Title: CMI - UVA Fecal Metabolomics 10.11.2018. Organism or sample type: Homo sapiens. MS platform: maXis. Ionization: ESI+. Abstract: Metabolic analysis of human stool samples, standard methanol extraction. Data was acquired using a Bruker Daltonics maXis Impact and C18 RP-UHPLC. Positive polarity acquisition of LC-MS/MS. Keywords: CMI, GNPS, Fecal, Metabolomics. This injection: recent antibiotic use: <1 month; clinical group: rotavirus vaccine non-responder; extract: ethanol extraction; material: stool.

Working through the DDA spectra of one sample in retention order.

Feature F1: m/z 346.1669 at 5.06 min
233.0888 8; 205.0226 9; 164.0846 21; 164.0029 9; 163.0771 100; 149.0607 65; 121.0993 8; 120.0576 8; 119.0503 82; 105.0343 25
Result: The ion is C19H24NO5+. Confidence 0.92.
Peak formulas, by exact mass: 163.0771: C10H11O2+; 149.0607: C9H9O2+; 119.0503: C8H7O+; 105.0343: C7H5O+

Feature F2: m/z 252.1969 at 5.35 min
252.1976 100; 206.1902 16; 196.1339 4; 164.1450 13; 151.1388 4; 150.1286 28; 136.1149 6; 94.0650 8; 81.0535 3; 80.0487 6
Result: The ion is C15H26NO2+. Confidence 1.00.
Peak formulas, by exact mass: 252.1976: C15H26NO2+ (precursor); 206.1902: C14H24N+; 196.1339: C11H18NO2+; 164.1450: C11H18N+; 150.1286: C10H16N+; 94.0650: C6H8N+; 80.0487: C5H6N+

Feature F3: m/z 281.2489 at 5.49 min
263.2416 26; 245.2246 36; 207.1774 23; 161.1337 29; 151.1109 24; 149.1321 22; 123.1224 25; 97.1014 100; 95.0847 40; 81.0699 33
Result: The ion is C18H33O2+. Confidence 1.00.
Peak formulas, by exact mass: 149.1321: C11H17+; 97.1014: C7H13+; 95.0847: C7H11+; 81.0699: C6H9+

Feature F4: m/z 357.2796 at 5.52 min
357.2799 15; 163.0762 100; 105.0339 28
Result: Level 4: C24H37O2+.
Peak formulas, by exact mass: 357.2799: C24H37O2+ (precursor); 163.0762: C10H11O2+; 105.0339: C7H5O+

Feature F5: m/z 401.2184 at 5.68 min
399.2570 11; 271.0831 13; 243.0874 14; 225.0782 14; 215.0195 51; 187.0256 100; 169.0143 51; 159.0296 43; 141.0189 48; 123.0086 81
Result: Likely formula C20H32O8 ([M+H]+, ion C20H33O8+). Confidence 0.96.
Peak formulas, by exact mass: 271.0831: C12H15O7+; 243.0874: C11H15O6+; 225.0782: C11H13O5+; 215.0195: C8H7O7+; 187.0256: C7H7O6+; 169.0143: C7H5O5+; 159.0296: C6H7O5+; 141.0189: C6H5O4+

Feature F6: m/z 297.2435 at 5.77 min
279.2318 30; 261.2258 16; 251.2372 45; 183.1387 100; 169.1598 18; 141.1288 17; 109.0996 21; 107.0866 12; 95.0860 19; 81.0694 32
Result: The ion is C18H33O3+. Confidence 0.99.
Peak formulas, by exact mass: 279.2318: C18H31O2+; 251.2372: C17H31O+; 183.1387: C11H19O2+; 169.1598: C11H21O+; 141.1288: C9H17O+; 107.0866: C8H11+; 95.0860: C7H11+; 81.0694: C6H9+

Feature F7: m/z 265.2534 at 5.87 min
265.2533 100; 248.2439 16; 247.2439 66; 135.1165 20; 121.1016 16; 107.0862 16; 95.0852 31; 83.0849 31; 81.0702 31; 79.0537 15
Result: The ion is C18H33O+. Confidence 1.00.
Peak formulas, by exact mass: 265.2533: C18H33O+ (precursor); 247.2439: C18H31+; 135.1165: C10H15+; 121.1016: C9H13+; 107.0862: C8H11+; 95.0852: C7H11+; 83.0849: C6H11+; 81.0702: C6H9+; 79.0537: C6H7+

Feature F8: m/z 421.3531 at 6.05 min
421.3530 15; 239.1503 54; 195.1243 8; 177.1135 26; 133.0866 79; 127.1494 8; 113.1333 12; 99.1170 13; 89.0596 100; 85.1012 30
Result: Likely formula C23H48O6 ([M+H]+, ion C23H49O6+). Confidence 0.96.
Possible structures for C23H48O6 [M+H]+ (probability): 2-[2-[2-[2-(2-tridecoxyethoxy)ethoxy]ethoxy]ethoxy]ethanol, CCCCCCCCCCCCCOCCOCCOCCOCCOCCO, p=0.46; CC(C)CC(C)CC(C)CC(C)COCCOCCOCCOCCOCCO, p=0.04; CC(C)CC(C)CCCC(C)CCOCCOCCOCCOCCOCCO, p=0.03; other, p=0.47
Peak formulas, by exact mass: 421.3530: C23H49O6+ (precursor); 239.1503: C10H23O6+; 195.1243: C8H19O5+; 127.1494: C9H19+; 113.1333: C8H17+; 99.1170: C7H15+; 85.1012: C6H13+

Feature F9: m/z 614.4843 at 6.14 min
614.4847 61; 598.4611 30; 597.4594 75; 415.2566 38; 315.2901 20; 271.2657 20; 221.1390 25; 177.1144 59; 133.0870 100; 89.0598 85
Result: The ion is C31H68NO10+. Class: Organooxygen compounds. Confidence 0.98.
Peak formulas, by exact mass: 614.4847: C31H68NO10+ (precursor); 597.4594: C31H65O10+; 415.2566: C18H39O10+; 315.2901: C19H39O3+; 271.2657: C17H35O2+; 221.1390: C10H21O5+; 177.1144: C8H17O4+; 133.0870: C6H13O3+; 89.0598: C4H9O2+

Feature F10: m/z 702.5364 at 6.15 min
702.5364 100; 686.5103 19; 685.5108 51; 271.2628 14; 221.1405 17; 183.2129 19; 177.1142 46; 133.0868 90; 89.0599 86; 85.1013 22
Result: The ion is C35H76NO12+. Confidence 0.98.
Peak formulas, by exact mass: 702.5364: C35H76NO12+ (precursor); 686.5103: C34H72NO12+; 685.5108: C35H73O12+; 271.2628: C17H35O2+; 221.1405: C10H21O5+; 183.2129: C13H27+; 177.1142: C8H17O4+; 133.0868: C6H13O3+; 89.0599: C4H9O2+; 85.1013: C6H13+

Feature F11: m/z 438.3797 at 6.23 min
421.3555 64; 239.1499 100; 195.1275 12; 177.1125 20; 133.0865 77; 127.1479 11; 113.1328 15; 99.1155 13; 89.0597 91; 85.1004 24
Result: Likely formula C23H48O6 ([M+NH4]+, ion C23H52NO6+). Class: Organooxygen compounds. Confidence 0.98.
Possible structures for C23H48O6 [M+NH4]+ (probability): 2-[2-[2-[2-(2-tridecoxyethoxy)ethoxy]ethoxy]ethoxy]ethanol, CCCCCCCCCCCCCOCCOCCOCCOCCOCCO, p=0.30; other, p=0.70
Peak formulas, by exact mass: 421.3555: C23H49O6+; 239.1499: C10H23O6+; 127.1479: C9H19+; 113.1328: C8H17+; 85.1004: C6H13+

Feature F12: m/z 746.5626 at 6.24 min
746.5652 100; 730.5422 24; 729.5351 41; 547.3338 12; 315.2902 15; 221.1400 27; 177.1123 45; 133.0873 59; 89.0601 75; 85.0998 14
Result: Likely formula C37H76O13 ([M+NH4]+, ion C37H80NO13+). Confidence 0.94.
Possible structures for C37H76O13 [M+NH4]+ (probability): CCCCCCCCCCCCCOCCOCCOCCOCCOCCOCCOCCOCCOCCOCCOCCOCCO, p=0.34; CC(C)CCCCCCCCCCOCCOCCOCCOCCOCCOCCOCCOCCOCCOCCOCCOCCO, p=0.06; other, p=0.60
Peak formulas, by exact mass: 746.5652: C37H80NO13+ (precursor); 729.5351: C37H77O13+; 547.3338: C24H51O13+; 315.2902: C19H39O3+; 221.1400: C10H21O5+; 177.1123: C8H17O4+; 133.0873: C6H13O3+; 89.0601: C4H9O2+

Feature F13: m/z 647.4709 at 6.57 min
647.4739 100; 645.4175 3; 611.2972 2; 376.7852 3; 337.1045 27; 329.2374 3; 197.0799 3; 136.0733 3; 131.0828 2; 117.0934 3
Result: Unknown.

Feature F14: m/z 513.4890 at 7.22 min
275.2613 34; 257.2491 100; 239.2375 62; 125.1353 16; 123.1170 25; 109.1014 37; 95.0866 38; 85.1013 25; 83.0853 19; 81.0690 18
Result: The ion is C32H65O4+. Confidence 1.00.
Peak formulas, by exact mass: 275.2613: C16H35O3+; 257.2491: C16H33O2+; 239.2375: C16H31O+; 123.1170: C9H15+; 109.1014: C8H13+; 95.0866: C7H11+; 85.1013: C6H13+; 83.0853: C6H11+; 81.0690: C6H9+

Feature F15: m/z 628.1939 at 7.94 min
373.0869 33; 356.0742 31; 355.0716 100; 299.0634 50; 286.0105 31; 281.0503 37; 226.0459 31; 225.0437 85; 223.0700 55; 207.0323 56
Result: Unassigned.

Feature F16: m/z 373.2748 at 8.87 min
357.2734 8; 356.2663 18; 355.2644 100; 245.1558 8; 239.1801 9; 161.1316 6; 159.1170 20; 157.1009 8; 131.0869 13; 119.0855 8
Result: The ion is C24H37O3+. May be an in-source fragment. Confidence 0.99.
Peak formulas, by exact mass: 355.2644: C24H35O2+; 245.1558: C16H21O2+; 239.1801: C18H23+; 159.1170: C12H15+; 157.1009: C12H13+; 131.0869: C10H11+; 119.0855: C9H11+
